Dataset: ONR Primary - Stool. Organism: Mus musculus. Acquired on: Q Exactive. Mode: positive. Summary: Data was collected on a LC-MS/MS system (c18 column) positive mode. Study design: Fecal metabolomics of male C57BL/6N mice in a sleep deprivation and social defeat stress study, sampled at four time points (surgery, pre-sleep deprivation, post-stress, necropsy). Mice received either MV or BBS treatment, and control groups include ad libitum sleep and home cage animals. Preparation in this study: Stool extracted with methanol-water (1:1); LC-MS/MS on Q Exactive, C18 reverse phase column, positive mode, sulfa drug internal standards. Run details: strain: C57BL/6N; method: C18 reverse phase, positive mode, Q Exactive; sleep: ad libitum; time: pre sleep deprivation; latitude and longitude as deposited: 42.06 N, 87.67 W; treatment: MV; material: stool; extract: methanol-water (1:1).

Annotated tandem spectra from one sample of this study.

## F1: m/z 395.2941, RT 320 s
395.292:100[C27H39O2+ precursor] 354.205:11 353.199:10 268.217:8 201.164:10[C15H21+] 187.149:9 185.133:9[C14H17+] 175.148:27[C13H19+] 173.132:12[C13H17+] 161.133:37[C12H17+] 159.117:28[C12H15+] 147.117:16[C11H15+] 123.117:8[C9H15+] 121.101:12[C9H13+] 109.101:13[C8H13+] 107.085:9[C8H11+] 105.069:7[C8H9+] 95.086:52[C7H11+] 81.070:13[C6H9+] 69.070:7[C5H9+] 67.054:6[C5H7+]
Result: The ion is C27H39O2+.
Ranked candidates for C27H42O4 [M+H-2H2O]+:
- Eichlerialactone, C=C(C)C1CCC2(C)C(CCC3C(C4(C)CCC(=O)O4)CCC32C)C1(C)CCC(=O)O 9%
- CC(C=CC(=O)O)C1CCC2(C)C3=C(CCC12C)C1(C)C(O)CC(O)C(C)(C)C1CC3 (in silico) 3%
- none of these 88%

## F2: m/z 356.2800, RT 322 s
356.279:50[C20H38NO4+ precursor] 338.258:3 297.207:10[C17H29O4+ (loss of C3H9N)] 261.185:4 247.168:6 201.163:3 176.889:2 175.148:3 175.112:3 173.131:3 163.148:2 161.133:5[C12H17+] 159.116:3 147.117:6[C11H15+] 145.101:3 135.117:10[C10H15+] 133.101:4[C10H13+] 121.101:10[C9H13+] 119.085:3 109.101:17[C8H13+] 107.086:5[C8H11+] 105.070:5[C8H9+] 96.089:3 95.085:12[C7H11+] 93.070:10[C7H9+] 85.028:100[C4H5O2+] 83.086:2 81.070:11[C6H9+] 60.081:11[C3H10N+]
Result: Fragments are those of a acylcarnitine. Mass fits CAR 13:1, C20H37NO4, as [M+H]+.

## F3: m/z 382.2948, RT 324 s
382.295:81[C22H40NO4+ precursor] 267.159:3 255.159:4[C14H23O4+] 241.145:4 203.180:5[C15H23+] 171.065:2 165.128:2 161.133:2 153.127:6[C10H17O+] 147.117:3 144.102:7[C7H14NO2+] 139.112:5[C9H15O+] 123.117:20[C9H15+] 121.101:3 111.117:4 109.101:21[C8H13+] 107.085:3 97.101:6[C7H13+] 95.085:6[C7H11+] 85.028:100[C4H5O2+] 83.086:9[C6H11+] 81.070:6[C6H9+] 69.070:60[C5H9+] 67.055:3 60.081:25[C3H10N+] 55.055:3
Result: CAR 15:2, C22H39NO4, [M+H]+; acylcarnitine by its class-specific fragments.
